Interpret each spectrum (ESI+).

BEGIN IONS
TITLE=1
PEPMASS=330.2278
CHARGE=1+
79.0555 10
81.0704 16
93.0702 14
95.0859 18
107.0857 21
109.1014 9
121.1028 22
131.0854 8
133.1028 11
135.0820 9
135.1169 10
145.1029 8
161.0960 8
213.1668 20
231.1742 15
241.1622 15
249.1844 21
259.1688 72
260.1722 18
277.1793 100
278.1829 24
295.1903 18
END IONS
C17H32NO5+; most likely C17H28O5 as [M+NH4]+. No structure assigned. Estimated probability 0.88. Eluted at 4.2 min.
Peaks:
81.0704: C6H9+
93.0702: C7H9+
95.0859: C7H11+
107.0857: C8H11+
109.1014: C8H13+
131.0854: C10H11+
135.1169: C10H15+
161.0960: C11H13O+
231.1742: C16H23O+ loss of CH9NO4
249.1844: C16H25O2+ loss of CH7NO3
259.1688: C17H23O2+ loss of H9NO3
277.1793: C17H25O3+ loss of 2 H2O + NH3
295.1903: C17H27O4+ loss of H2O + NH3

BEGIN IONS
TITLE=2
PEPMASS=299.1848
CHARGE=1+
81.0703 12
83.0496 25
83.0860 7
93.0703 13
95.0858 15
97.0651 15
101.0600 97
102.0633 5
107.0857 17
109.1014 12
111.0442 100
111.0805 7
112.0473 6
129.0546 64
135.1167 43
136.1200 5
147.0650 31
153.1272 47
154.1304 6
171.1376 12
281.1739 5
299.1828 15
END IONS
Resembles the [M+H-H2O]+ spectrum of 6,15-diketo-13,14-dihydroprostaglandinf1alpha (CCCCCC(=O)CCC1C(O)CC(O)C1CC(=O)CCCCC(=O)O, m/z 353.2323); the precursor differs by -C4H6. That gives C16H27O5+. The formula is firmer than the structure. Eluted at 4.3 min.
Peaks:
81.0703: C6H9+
83.0496: C5H7O+
93.0703: C7H9+
95.0858: C7H11+
101.0600: C5H9O2+
107.0857: C8H11+
109.1014: C8H13+
111.0442: C6H7O2+
129.0546: C6H9O3+
135.1167: C10H15+
147.0650: C6H11O4+
153.1272: C10H17O+
299.1828: C16H27O5+ precursor

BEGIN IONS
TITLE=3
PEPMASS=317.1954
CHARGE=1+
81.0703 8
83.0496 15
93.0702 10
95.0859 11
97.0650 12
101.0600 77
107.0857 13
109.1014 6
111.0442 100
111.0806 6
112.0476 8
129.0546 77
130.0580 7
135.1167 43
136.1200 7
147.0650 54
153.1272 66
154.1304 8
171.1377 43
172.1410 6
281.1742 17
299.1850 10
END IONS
C16H29O6+; most likely C16H28O6 as [M+H]+. No structure assigned. Estimated probability 0.97. Eluted at 4.3 min.
Peaks:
81.0703: C6H9+
83.0496: C5H7O+
93.0702: C7H9+
95.0859: C7H11+
97.0650: C6H9O+
101.0600: C5H9O2+
107.0857: C8H11+
109.1014: C8H13+
111.0442: C6H7O2+
111.0806: C7H11O+
129.0546: C6H9O3+
135.1167: C10H15+
147.0650: C6H11O4+
153.1272: C10H17O+
171.1377: C10H19O2+
281.1742: C16H25O4+ loss of 2 H2O
299.1850: C16H27O5+ loss of H2O

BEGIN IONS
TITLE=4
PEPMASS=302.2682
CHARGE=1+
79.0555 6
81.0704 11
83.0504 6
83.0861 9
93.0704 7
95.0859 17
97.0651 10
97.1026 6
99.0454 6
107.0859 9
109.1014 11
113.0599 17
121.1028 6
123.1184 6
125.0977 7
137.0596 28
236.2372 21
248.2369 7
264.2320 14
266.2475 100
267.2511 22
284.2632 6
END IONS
C17H36NO3+; most likely C17H35NO3 as [M+H]+. No structure assigned. Estimated probability 0.95. Eluted at 4.3 min.
Peaks:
81.0704: C6H9+
83.0861: C6H11+
93.0704: C7H9+
95.0859: C7H11+
97.0651: C6H9O+
107.0859: C8H11+
109.1014: C8H13+
113.0599: C6H9O2+
236.2372: C16H30N+ loss of CH6O3
248.2369: C17H30N+ loss of 3 H2O
266.2475: C17H32NO+ loss of 2 H2O

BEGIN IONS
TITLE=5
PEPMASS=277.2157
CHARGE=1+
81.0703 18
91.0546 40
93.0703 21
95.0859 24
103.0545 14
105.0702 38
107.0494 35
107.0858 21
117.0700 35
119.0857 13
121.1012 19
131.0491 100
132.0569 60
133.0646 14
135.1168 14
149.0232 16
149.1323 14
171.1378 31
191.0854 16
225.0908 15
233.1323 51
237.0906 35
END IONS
The ion is C18H29O2+. Estimated probability 1.00. Eluted at 4.3 min.
Peaks:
81.0703: C6H9+
91.0546: C7H7+
93.0703: C7H9+
95.0859: C7H11+
103.0545: C8H7+
105.0702: C8H9+
107.0494: C7H7O+
107.0858: C8H11+
117.0700: C9H9+
119.0857: C9H11+
121.1012: C9H13+
131.0491: C9H7O+
132.0569: C9H8O+•
133.0646: C9H9O+
135.1168: C10H15+
149.1323: C11H17+
171.1378: C10H19O2+

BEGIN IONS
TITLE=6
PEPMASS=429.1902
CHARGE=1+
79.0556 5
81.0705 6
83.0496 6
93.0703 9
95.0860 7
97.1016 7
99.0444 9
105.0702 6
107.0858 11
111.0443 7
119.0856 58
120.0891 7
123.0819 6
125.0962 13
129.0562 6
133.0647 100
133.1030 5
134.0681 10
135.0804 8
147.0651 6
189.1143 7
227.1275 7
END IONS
The ion is C24H29O7+. Estimated probability 0.93. Eluted at 4.4 min.
Peaks:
81.0705: C6H9+
83.0496: C5H7O+
93.0703: C7H9+
95.0860: C7H11+
97.1016: C7H13+
99.0444: C5H7O2+
105.0702: C8H9+
107.0858: C8H11+
111.0443: C6H7O2+
119.0856: C9H11+
125.0962: C8H13O+
133.0647: C9H9O+
135.0804: C9H11O+
147.0651: C6H11O4+
227.1275: C12H19O4+

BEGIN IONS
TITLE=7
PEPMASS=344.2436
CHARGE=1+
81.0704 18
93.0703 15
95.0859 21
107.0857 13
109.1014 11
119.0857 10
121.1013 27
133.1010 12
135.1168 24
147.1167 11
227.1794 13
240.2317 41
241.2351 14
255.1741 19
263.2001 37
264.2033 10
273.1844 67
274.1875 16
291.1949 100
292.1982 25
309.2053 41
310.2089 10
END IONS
The ion is C18H34NO5+. Estimated probability 0.99. Eluted at 4.5 min.
Peaks:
81.0704: C6H9+
93.0703: C7H9+
95.0859: C7H11+
107.0857: C8H11+
109.1014: C8H13+
119.0857: C9H11+
121.1013: C9H13+
135.1168: C10H15+
147.1167: C11H15+
227.1794: C17H23+
240.2317: C15H30NO+
255.1741: C18H23O+ loss of H11NO4
263.2001: C17H27O2+ loss of CH7NO3
273.1844: C18H25O2+ loss of H9NO3
291.1949: C18H27O3+ loss of 2 H2O + NH3
309.2053: C18H29O4+ loss of H2O + NH3

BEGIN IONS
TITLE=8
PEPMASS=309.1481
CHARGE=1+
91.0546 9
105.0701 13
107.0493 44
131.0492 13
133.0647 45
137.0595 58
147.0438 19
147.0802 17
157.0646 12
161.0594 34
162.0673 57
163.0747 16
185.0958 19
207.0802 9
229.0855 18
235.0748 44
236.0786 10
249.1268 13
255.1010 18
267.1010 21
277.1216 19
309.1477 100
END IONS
The ion is C20H21O3+. Estimated probability 0.98. Eluted at 4.5 min.
Peaks:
91.0546: C7H7+
105.0701: C8H9+
107.0493: C7H7O+
131.0492: C9H7O+
133.0647: C9H9O+
137.0595: C8H9O2+
147.0438: C9H7O2+
147.0802: C10H11O+
157.0646: C11H9O+
161.0594: C10H9O2+
162.0673: C10H10O2+•
163.0747: C10H11O2+
185.0958: C13H13O+
207.0802: C15H11O+
229.0855: C14H13O3+ loss of C6H8
235.0748: C16H11O2+ loss of C4H10O
249.1268: C18H17O+ loss of C2H4O2
255.1010: C16H15O3+ loss of C4H6
267.1010: C17H15O3+ loss of C3H6
277.1216: C19H17O2+ loss of CH4O
309.1477: C20H21O3+ precursor

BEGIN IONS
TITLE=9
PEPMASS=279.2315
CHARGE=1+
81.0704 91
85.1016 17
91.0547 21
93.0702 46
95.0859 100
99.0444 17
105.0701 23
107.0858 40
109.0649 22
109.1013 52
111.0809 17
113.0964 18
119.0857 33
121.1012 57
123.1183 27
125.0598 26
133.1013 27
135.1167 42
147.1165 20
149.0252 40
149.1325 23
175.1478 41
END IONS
Level 3: C18H30O2 | [M+H]+ | FA 18:3 or isomer. Compound class: fatty acid. Eluted at 4.6 min.
Peaks:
81.0704: C6H9+
91.0547: C7H7+
93.0702: C7H9+
95.0859: C7H11+
105.0701: C8H9+
107.0858: C8H11+
109.0649: C7H9O+
109.1013: C8H13+
111.0809: C7H11O+
119.0857: C9H11+
121.1012: C9H13+
135.1167: C10H15+
147.1165: C11H15+
149.1325: C11H17+

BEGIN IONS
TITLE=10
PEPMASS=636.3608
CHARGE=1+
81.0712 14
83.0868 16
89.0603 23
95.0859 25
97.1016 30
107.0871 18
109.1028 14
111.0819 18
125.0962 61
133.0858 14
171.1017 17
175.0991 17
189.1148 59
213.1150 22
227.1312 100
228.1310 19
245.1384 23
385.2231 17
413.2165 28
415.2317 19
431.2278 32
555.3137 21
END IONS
The ion is C30H54NO13+. Estimated probability 0.98. Eluted at 4.6 min.
Peaks:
89.0603: C4H9O2+
95.0859: C7H11+
97.1016: C7H13+
125.0962: C8H13O+
171.1017: C9H15O3+
175.0991: C11H13NO+•
189.1148: C12H15NO+•
213.1150: C14H15NO+•
227.1312: C15H17NO+•
245.1384: C12H21O5+
385.2231: C20H33O7+
413.2165: C21H33O8+
415.2317: C21H35O8+
431.2278: C21H35O9+

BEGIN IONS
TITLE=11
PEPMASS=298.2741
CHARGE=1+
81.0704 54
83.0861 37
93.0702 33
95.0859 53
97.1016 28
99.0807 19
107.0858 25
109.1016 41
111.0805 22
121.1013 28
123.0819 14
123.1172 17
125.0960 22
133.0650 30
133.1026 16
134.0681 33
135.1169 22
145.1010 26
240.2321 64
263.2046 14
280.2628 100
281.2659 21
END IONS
The ion is C18H36NO2+. Estimated probability 1.00. Eluted at 4.6 min.
Peaks:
81.0704: C6H9+
83.0861: C6H11+
93.0702: C7H9+
95.0859: C7H11+
97.1016: C7H13+
99.0807: C6H11O+
107.0858: C8H11+
109.1016: C8H13+
111.0805: C7H11O+
121.1013: C9H13+
123.1172: C9H15+
125.0960: C8H13O+
135.1169: C10H15+
145.1010: C11H13+
240.2321: C15H30NO+ loss of C3H6O
280.2628: C18H34NO+ loss of H2O

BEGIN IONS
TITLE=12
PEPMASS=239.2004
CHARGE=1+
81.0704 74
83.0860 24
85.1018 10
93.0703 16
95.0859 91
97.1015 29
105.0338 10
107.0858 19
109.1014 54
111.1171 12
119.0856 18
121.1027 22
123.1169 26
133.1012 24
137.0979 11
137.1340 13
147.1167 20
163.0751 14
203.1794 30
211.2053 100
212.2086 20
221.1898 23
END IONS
The ion is C15H27O2+. Estimated probability 1.00. Eluted at 4.6 min.
Peaks:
81.0704: C6H9+
83.0860: C6H11+
85.1018: C6H13+
93.0703: C7H9+
95.0859: C7H11+
97.1015: C7H13+
107.0858: C8H11+
109.1014: C8H13+
111.1171: C8H15+
119.0856: C9H11+
123.1169: C9H15+
203.1794: C15H23+ loss of 2 H2O
211.2053: C14H27O+ loss of CO
221.1898: C15H25O+ loss of H2O

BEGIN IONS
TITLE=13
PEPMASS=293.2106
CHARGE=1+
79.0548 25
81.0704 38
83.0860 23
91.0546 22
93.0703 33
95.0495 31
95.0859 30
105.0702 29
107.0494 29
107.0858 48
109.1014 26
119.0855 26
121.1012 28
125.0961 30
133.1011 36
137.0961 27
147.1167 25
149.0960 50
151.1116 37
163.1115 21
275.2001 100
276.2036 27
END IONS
Unassigned. Eluted at 4.6 min.

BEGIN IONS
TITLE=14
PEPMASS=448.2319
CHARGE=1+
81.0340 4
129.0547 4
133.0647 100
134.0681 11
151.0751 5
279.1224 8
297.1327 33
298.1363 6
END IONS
C24H34NO7+; most likely C24H30O7 as [M+NH4]+. No structure assigned. Class: Benzene and substituted derivatives. Estimated probability 0.90. Eluted at 4.7 min.
Peaks:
81.0340: C5H5O+
129.0547: C6H9O3+
133.0647: C9H9O+
151.0751: C9H11O2+
279.1224: C15H19O5+
297.1327: C15H21O6+

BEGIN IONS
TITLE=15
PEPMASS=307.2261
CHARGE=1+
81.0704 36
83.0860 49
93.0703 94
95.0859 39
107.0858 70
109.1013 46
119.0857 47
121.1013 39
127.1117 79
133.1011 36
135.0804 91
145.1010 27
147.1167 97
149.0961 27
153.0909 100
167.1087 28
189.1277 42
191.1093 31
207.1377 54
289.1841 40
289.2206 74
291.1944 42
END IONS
C19H31O3+; most likely C19H30O3 as [M+H]+. No structure assigned. Estimated probability 0.80. Eluted at 4.7 min.
Peaks:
81.0704: C6H9+
83.0860: C6H11+
93.0703: C7H9+
95.0859: C7H11+
107.0858: C8H11+
109.1013: C8H13+
119.0857: C9H11+
121.1013: C9H13+
127.1117: C8H15O+
135.0804: C9H11O+
145.1010: C11H13+
147.1167: C11H15+
149.0961: C10H13O+
153.0909: C9H13O2+
189.1277: C13H17O+
207.1377: C13H19O2+

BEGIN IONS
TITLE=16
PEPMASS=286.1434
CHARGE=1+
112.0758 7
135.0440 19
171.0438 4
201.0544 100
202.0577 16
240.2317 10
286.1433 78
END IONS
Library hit: Piperine; C17H19NO3; [M+H]+; O=C(C=CC=Cc1ccc2c(c1)OCO2)N1CCCCC1. Compound class: Alkaloids and derivatives. Eluted at 4.7 min.
Peaks:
112.0758: C6H10NO+ (piece *C(=O)N1CCCCC1)
135.0440: C8H7O2+
171.0438: C11H7O2+
201.0544: C12H9O3+ (piece *C(=O)C=CC=Cc1ccc2c(c1)OCO2)
286.1433: C17H20NO3+ precursor

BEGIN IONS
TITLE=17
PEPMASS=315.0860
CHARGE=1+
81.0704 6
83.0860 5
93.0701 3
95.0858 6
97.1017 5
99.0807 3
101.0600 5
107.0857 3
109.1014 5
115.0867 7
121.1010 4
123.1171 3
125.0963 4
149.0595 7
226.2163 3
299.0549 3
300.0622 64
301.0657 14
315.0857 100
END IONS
The ion is C17H15O6+. Class: Flavonoids. May be an in-source fragment. Estimated probability 1.00. Eluted at 4.7 min.
Peaks:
81.0704: C6H9+
93.0701: C7H9+
101.0600: C5H9O2+
149.0595: C9H9O2+
299.0549: C16H11O6+ loss of CH4
300.0622: C16H12O6+•
315.0857: C17H15O6+ precursor

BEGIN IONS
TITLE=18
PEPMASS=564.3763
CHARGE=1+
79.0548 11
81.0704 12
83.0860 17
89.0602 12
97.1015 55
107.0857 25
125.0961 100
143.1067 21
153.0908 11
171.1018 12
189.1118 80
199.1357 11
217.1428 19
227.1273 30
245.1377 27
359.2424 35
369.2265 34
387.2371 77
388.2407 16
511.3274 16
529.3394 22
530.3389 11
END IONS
C28H54NO10+; most likely C28H50O10 as [M+NH4]+. No structure assigned. Estimated probability 0.96. Eluted at 4.7 min.
Peaks:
79.0548: C6H7+
81.0704: C6H9+
83.0860: C6H11+
89.0602: C4H9O2+
97.1015: C7H13+
107.0857: C8H11+
125.0961: C8H13O+
143.1067: C8H15O2+
153.0908: C9H13O2+
171.1018: C9H15O3+
189.1118: C9H17O4+
199.1357: C14H17N+•
217.1428: C11H21O4+
227.1273: C12H19O4+
245.1377: C12H21O5+
359.2424: C19H35O6+
387.2371: C20H35O7+
511.3274: C28H47O8+ loss of 2 H2O + NH3
529.3394: C28H49O9+ loss of H2O + NH3

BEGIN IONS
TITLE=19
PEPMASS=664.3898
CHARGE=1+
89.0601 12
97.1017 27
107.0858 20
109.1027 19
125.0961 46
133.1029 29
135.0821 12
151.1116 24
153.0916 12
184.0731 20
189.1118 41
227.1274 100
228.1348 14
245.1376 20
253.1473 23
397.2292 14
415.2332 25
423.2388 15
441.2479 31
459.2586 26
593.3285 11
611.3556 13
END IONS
The ion is C32H58NO13+. Estimated probability 0.99. Eluted at 4.8 min.
Peaks:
89.0601: C4H9O2+
97.1017: C7H13+
107.0858: C8H11+
125.0961: C8H13O+
151.1116: C10H15O+
153.0916: C9H13O2+
184.0731: C9H12O4+•
189.1118: C9H17O4+
227.1274: C12H19O4+
253.1473: C17H19NO+•
415.2332: C21H35O8+
441.2479: C23H37O8+
459.2586: C23H39O9+

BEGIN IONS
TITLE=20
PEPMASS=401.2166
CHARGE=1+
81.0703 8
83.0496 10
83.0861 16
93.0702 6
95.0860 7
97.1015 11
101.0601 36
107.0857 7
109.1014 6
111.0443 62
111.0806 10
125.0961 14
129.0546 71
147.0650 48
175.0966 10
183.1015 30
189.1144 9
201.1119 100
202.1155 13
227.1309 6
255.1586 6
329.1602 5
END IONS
The ion is C20H33O8+. Estimated probability 0.91. Eluted at 4.8 min.
Peaks:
81.0703: C6H9+
83.0496: C5H7O+
83.0861: C6H11+
93.0702: C7H9+
95.0860: C7H11+
97.1015: C7H13+
101.0601: C5H9O2+
107.0857: C8H11+
109.1014: C8H13+
111.0443: C6H7O2+
111.0806: C7H11O+
125.0961: C8H13O+
129.0546: C6H9O3+
147.0650: C6H11O4+
175.0966: C8H15O4+
183.1015: C10H15O3+
201.1119: C10H17O4+
255.1586: C14H23O4+
329.1602: C16H25O7+ loss of C4H8O

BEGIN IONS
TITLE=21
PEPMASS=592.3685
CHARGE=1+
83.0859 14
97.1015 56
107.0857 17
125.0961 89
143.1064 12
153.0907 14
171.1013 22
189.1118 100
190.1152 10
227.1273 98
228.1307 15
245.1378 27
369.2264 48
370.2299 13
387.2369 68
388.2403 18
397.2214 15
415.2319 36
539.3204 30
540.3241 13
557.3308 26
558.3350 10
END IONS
C29H54NO11+; most likely C29H50O11 as [M+NH4]+. No structure assigned. Estimated probability 1.00. Eluted at 4.8 min.
Peaks:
83.0859: C6H11+
97.1015: C7H13+
107.0857: C8H11+
125.0961: C8H13O+
143.1064: C8H15O2+
153.0907: C9H13O2+
171.1013: C9H15O3+
189.1118: C9H17O4+
227.1273: C12H19O4+
245.1378: C12H21O5+
369.2264: C20H33O6+
387.2369: C20H35O7+
415.2319: C21H35O8+
539.3204: C29H47O9+ loss of 2 H2O + NH3
557.3308: C29H49O10+ loss of H2O + NH3

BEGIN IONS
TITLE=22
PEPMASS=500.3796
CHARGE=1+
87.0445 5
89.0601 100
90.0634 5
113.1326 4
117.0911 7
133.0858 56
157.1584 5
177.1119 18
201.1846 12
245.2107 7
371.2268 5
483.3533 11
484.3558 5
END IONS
C24H54NO9+; most likely C24H50O9 as [M+NH4]+. No structure assigned. Class: Organooxygen compounds. Estimated probability 0.97. Eluted at 4.8 min.
Peaks:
87.0445: C4H7O2+
89.0601: C4H9O2+
113.1326: C8H17+
117.0911: C6H13O2+
157.1584: C10H21O+
177.1119: C8H17O4+
201.1846: C12H25O2+
245.2107: C14H29O3+
371.2268: C16H35O9+
483.3533: C24H51O9+ loss of NH3
Candidates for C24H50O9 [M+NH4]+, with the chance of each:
CCCCCCCCOCCOCCOCCOCCOCCOCCOCCOCCO, p=47%
CCCCC(CC)COCCOCCOCCOCCOCCOCCOCCOCCO, p=5%
none of these, p=48%

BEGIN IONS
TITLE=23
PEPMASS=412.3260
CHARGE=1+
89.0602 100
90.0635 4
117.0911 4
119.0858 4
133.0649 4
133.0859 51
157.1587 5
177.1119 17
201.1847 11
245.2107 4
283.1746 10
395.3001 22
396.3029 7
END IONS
C20H46NO7+; most likely C20H42O7 as [M+NH4]+. No structure assigned. Class: Organooxygen compounds. Estimated probability 0.99. Eluted at 4.9 min.
Peaks:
89.0602: C4H9O2+
117.0911: C6H13O2+
119.0858: C9H11+
133.0649: C9H9O+
157.1587: C10H21O+
177.1119: C8H17O4+
201.1847: C12H25O2+
283.1746: C12H27O7+
395.3001: C20H43O7+ loss of NH3
Candidates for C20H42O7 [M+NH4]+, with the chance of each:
CCCCCCCCOCCOCCOCCOCCOCCOCCO, p=38%
CCCCC(CC)COCCOCCOCCOCCOCCOCCO, p=4%
none of these, p=58%

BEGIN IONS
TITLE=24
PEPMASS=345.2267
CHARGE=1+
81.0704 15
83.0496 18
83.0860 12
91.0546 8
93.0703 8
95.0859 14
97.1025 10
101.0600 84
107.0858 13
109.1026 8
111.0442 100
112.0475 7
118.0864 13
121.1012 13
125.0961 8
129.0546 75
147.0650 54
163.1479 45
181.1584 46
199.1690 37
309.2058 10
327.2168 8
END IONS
C18H33O6+; most likely C18H32O6 as [M+H]+. No structure assigned. Estimated probability 0.99. Eluted at 4.9 min.
Peaks:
81.0704: C6H9+
83.0496: C5H7O+
83.0860: C6H11+
91.0546: C7H7+
93.0703: C7H9+
95.0859: C7H11+
101.0600: C5H9O2+
107.0858: C8H11+
111.0442: C6H7O2+
121.1012: C9H13+
125.0961: C8H13O+
129.0546: C6H9O3+
147.0650: C6H11O4+
163.1479: C12H19+
181.1584: C12H21O+
199.1690: C12H23O2+
309.2058: C18H29O4+ loss of 2 H2O
327.2168: C18H31O5+ loss of H2O
Candidates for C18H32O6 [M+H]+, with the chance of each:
O=C(O)CCCCCCCCCCCOC(=O)CCCCC(=O)O (in silico), p=12%
none of these, p=88%

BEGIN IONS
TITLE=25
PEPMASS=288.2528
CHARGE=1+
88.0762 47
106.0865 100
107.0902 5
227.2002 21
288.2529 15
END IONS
C16H33NO3, seen as [M+H]+. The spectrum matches Lauryl diethanolamide, CCCCCCCCCCCC(=O)N(CCO)CCO (MSI level 2). Chain isomers are possible. Class: Lipids and lipid-like molecules / Fatty Acyls. Eluted at 4.9 min.
Peaks:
88.0762: C4H10NO+
106.0865: C4H12NO2+
227.2002: C14H27O2+ loss of C2H7NO
288.2529: C16H34NO3+ precursor

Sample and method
Source given for the study: environmental samples
Instrument: Q Exactive
Preparation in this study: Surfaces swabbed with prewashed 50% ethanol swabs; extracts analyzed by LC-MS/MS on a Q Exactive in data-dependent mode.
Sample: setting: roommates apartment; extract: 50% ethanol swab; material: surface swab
Data set: MS Human Habitat Group 4
